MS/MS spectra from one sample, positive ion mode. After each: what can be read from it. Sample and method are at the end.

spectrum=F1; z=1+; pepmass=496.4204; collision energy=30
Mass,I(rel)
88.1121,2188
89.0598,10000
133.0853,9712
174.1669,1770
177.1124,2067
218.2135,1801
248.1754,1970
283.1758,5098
Ion formula C26H58NO7+; adduct and structure open. Observed at 1263 s.

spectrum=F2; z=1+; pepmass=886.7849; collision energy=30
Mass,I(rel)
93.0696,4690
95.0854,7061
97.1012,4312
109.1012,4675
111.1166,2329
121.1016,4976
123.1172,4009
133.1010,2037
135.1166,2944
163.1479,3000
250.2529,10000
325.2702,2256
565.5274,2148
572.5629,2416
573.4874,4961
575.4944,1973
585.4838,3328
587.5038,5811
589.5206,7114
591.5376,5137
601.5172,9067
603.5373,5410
Ion formula C56H104NO6+; adduct and structure open. Likely class: Glycerolipids. Observed at 1264 s.

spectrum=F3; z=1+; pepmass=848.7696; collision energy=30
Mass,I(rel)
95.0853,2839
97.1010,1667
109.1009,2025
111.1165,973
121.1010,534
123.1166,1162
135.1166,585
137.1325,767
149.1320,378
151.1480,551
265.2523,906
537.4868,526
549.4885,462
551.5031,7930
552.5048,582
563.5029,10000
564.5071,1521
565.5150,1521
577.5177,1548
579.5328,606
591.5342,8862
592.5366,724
C53H102NO6+; most likely C53H98O6 as [M+NH4]+. No structure assigned. Likely class: Glycerolipids. Observed at 1267 s.

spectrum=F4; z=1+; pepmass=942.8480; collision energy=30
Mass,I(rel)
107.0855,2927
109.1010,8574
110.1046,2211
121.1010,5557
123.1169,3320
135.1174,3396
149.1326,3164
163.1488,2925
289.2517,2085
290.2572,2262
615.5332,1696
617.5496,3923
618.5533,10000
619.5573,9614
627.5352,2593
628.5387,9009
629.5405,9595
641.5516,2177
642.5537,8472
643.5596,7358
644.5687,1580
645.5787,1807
[M+NH4]+ of TG 57:4, C60H108O6 (rule-based lipid annotation). Observed at 1267 s.

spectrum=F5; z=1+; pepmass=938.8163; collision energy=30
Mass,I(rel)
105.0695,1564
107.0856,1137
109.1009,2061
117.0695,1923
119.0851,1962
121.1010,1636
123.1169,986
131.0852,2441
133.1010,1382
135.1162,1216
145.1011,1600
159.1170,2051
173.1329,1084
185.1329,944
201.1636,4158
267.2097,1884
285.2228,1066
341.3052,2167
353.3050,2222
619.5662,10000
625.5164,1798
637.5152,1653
C60H108NO6+; most likely C60H104O6 as [M+NH4]+. No structure assigned. Observed at 1267 s.

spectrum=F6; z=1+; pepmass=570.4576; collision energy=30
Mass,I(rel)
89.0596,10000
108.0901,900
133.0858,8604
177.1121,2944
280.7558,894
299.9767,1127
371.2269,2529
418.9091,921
C29H64NO9+; most likely C29H60O9 as [M+NH4]+. No structure assigned. Observed at 1267 s.
Candidates for C29H60O9 [M+NH4]+, with the chance of each: CCCCCCCCCCCC(C)OCCOCCOCCOCCOCCOCCOCCOCCO 0.26; CCCCCCCCCCCCCOCCOCCOCCOCCOCCOCCOCCOCCO 0.14; CCCCCCCCCCC(CC)OCCOCCOCCOCCOCCOCCOCCOCCO (in silico) 0.04; CCCCCCC(CCCCCC)OCCOCCOCCOCCOCCOCCOCCOCCO (in silico) 0.03; other 0.53

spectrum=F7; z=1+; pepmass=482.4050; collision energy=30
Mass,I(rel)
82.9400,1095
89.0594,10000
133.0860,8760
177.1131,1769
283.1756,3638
C25H56NO7+; most likely C25H52O7 as [M+NH4]+. No structure assigned. Observed at 1267 s.
Candidates for C25H52O7 [M+NH4]+, with the chance of each: CCCCCCCCCCCCCOCCOCCOCCOCCOCCOCCO 0.28; CCCCCCCCCCCC(C)OCCOCCOCCOCCOCCOCCO (in silico) 0.06; other 0.66

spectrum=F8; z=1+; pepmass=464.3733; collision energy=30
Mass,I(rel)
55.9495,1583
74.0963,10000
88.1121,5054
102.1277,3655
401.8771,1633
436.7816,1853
Fragments: 102.1277 C6H16N+, 88.1121 C5H14N+, 74.0963 C4H12N+. Ion formula C28H50NO4+; adduct and structure open. Observed at 1268 s.

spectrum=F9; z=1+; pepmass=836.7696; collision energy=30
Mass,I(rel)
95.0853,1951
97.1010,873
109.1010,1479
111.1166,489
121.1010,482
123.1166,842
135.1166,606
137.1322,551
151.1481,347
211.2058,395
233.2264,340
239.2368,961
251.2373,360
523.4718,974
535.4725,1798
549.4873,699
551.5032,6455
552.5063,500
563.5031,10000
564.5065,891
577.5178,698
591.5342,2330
Fragment formulas: 591.5342 C38H71O4+, 563.5031 C36H67O4+, 551.5032 C35H67O4+, 535.4725 C34H63O4+, 109.1010 C8H13+, 95.0853 C7H11+. [M+NH4]+ of TG 49:1, C52H98O6 (rule-based lipid annotation). Observed at 1268 s.

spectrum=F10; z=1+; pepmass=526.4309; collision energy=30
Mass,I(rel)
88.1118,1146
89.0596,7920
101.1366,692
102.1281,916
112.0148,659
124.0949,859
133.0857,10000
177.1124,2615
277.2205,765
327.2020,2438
C27H60NO8+; most likely C27H56O8 as [M+NH4]+. No structure assigned. Observed at 1269 s.
Candidates for C27H56O8 [M+NH4]+, with the chance of each: CCCCCCCCCCCCCOCCOCCOCCOCCOCCOCCOCCO 0.19; CCCCCCCCCCCC(C)OCCOCCOCCOCCOCCOCCOCCO (in silico) 0.10; other 0.71

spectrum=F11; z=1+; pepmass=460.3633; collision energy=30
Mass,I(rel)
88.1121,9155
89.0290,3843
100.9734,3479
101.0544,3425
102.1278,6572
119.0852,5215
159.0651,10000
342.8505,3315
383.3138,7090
Fragment formulas: 383.3138 C23H43O4+, 159.0651 C7H11O4+, 119.0852 C9H11+. Ion formula C25H50NO6+; adduct and structure open. Observed at 1269 s.

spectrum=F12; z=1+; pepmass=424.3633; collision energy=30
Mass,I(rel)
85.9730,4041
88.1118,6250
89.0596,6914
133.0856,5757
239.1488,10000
Ion formula C22H50NO6+; adduct and structure open. Observed at 1270 s.

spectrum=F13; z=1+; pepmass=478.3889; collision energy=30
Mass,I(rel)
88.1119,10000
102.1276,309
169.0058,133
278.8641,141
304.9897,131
Ion formula C29H52NO4+; adduct and structure open. Likely class: Steroids and steroid derivatives. Observed at 1270 s.

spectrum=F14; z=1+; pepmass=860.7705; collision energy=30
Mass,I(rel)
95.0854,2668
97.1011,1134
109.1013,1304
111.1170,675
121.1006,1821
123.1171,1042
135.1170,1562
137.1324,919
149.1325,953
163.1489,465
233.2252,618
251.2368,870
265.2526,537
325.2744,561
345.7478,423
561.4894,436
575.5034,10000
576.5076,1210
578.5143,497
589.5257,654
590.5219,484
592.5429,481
[M+NH4]+ of TG 51:3, C54H98O6 (rule-based lipid annotation). Observed at 1270 s.

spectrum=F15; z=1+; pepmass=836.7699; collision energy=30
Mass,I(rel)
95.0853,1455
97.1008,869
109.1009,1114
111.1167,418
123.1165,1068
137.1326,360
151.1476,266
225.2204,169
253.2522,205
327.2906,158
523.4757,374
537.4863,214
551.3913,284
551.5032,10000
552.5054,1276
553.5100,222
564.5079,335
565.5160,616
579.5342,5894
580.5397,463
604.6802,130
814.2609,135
C52H102NO6+; most likely C52H98O6 as [M+NH4]+. No structure assigned. Observed at 1272 s.

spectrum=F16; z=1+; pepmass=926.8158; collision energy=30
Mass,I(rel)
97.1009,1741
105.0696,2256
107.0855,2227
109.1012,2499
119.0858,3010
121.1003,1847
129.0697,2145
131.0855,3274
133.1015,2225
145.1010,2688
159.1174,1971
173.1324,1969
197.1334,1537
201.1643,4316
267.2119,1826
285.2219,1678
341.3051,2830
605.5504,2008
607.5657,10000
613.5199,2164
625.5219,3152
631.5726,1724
C59H108NO6+; most likely C59H104O6 as [M+NH4]+. No structure assigned. Observed at 1272 s.

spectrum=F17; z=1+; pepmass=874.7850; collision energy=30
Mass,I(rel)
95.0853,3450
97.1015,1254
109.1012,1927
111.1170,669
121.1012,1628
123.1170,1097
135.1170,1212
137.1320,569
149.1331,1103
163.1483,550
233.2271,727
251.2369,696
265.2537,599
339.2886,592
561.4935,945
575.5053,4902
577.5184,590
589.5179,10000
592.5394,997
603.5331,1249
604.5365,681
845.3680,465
Main product ions: 603.5331 C39H71O4+, 589.5179 C38H69O4+, 121.1012 C9H13+, 109.1012 C8H13+, 97.1015 C7H13+, 95.0853 C7H11+. Lipid: TG 52:3 (C55H100O6, [M+NH4]+). Sum composition; the individual chains are not resolved. Observed at 1272 s.

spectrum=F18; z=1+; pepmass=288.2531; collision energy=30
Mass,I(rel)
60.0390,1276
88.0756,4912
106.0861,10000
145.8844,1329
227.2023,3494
[M+H]+ of C16H33NO3: Lauryl diethanolamide, CCCCCCCCCCCC(=O)N(CCO)CCO, or an isomer much like it. Likely class: Fatty Acyls. Observed at 1272 s.
Candidates for C16H33NO3 [M+H]+, with the chance of each: Lauryl diethanolamide, CCCCCCCCCCCC(=O)N(CCO)CCO 0.16; other 0.84

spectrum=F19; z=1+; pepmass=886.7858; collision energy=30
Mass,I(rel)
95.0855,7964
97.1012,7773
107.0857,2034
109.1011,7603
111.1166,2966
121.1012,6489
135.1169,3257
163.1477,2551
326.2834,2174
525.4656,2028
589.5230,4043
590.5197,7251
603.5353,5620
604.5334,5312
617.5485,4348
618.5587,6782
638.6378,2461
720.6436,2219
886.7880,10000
Main product ions: 121.1012 C9H13+, 109.1011 C8H13+, 97.1012 C7H13+, 95.0855 C7H11+. Ion formula C56H104NO6+; adduct and structure open. Observed at 1272 s.

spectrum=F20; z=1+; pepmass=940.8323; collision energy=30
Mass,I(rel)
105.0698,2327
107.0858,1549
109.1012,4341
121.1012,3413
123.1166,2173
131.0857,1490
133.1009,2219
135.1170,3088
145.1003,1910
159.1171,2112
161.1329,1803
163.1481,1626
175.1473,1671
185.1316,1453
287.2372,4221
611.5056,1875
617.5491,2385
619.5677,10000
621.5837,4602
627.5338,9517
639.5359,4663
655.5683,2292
Ion formula C60H110NO6+; adduct and structure open. Observed at 1273 s.

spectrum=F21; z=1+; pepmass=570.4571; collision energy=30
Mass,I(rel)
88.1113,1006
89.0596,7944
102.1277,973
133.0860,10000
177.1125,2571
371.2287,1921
Assigned ions: 133.0860 C6H13O3+, 89.0596 C4H9O2+. C29H64NO9+; most likely C29H60O9 as [M+NH4]+. No structure assigned. Likely class: Organooxygen compounds. Observed at 1273 s.
Candidates for C29H60O9 [M+NH4]+, with the chance of each: CCCCCCCCCCCC(C)OCCOCCOCCOCCOCCOCCOCCOCCO 0.26; CCCCCCCCCCCCCOCCOCCOCCOCCOCCOCCOCCOCCO 0.14; CCCCCCCCCCC(CC)OCCOCCOCCOCCOCCOCCOCCOCCO (in silico) 0.04; CCCCCCC(CCCCCC)OCCOCCOCCOCCOCCOCCOCCOCCO (in silico) 0.03; other 0.53

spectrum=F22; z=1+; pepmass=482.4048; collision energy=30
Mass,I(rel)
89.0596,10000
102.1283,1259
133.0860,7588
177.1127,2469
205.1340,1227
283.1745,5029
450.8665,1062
C25H56NO7+; most likely C25H52O7 as [M+NH4]+. No structure assigned. Likely class: Organooxygen compounds. Observed at 1274 s.
Candidates for C25H52O7 [M+NH4]+, with the chance of each: CCCCCCCCCCCCCOCCOCCOCCOCCOCCOCCO 0.28; CCCCCCCCCCCC(C)OCCOCCOCCOCCOCCOCCO (in silico) 0.06; other 0.66

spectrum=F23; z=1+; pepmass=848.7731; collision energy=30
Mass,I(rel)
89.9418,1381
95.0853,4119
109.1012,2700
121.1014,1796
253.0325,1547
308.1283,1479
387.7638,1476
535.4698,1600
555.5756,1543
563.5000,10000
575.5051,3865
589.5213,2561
Main product ions: 535.4698 C34H63O4+, 121.1014 C9H13+, 109.1012 C8H13+, 95.0853 C7H11+. Level 3: TG 50:2 | C53H98O6 | [M+NH4]+. Observed at 1274 s.

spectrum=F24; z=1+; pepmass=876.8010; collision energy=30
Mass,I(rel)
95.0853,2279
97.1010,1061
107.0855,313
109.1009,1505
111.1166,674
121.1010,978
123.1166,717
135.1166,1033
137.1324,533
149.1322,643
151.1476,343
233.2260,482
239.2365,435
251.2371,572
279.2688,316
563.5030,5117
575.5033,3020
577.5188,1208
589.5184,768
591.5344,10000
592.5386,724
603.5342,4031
Assigned ions: 603.5342 C39H71O4+, 591.5344 C38H71O4+, 575.5033 C37H67O4+, 563.5030 C36H67O4+. Lipid: TG 52:2 (C55H102O6, [M+NH4]+). Observed at 1274 s.

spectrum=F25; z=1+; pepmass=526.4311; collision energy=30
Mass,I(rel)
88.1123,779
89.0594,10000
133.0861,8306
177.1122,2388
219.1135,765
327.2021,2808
C27H60NO8+; most likely C27H56O8 as [M+NH4]+. No structure assigned. Observed at 1275 s.
Candidates for C27H56O8 [M+NH4]+, with the chance of each: CCCCCCCCCCCCCOCCOCCOCCOCCOCCOCCOCCO 0.19; CCCCCCCCCCCC(C)OCCOCCOCCOCCOCCOCCOCCO (in silico) 0.10; other 0.71

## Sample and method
Organism or sample type: Caenorhabditis elegans
Mass spectrometer: Thermo Orbitrap ID-X Tribrid
Study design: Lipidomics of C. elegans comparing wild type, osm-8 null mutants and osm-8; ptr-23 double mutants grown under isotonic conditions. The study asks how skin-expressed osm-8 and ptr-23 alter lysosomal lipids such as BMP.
Time: day 1 adult
Material: whole worms (day 1 adults)
Medium: NGM plates with OP50, 51 mM NaCl
Method: positive mode lipidomics, C18
Genotype: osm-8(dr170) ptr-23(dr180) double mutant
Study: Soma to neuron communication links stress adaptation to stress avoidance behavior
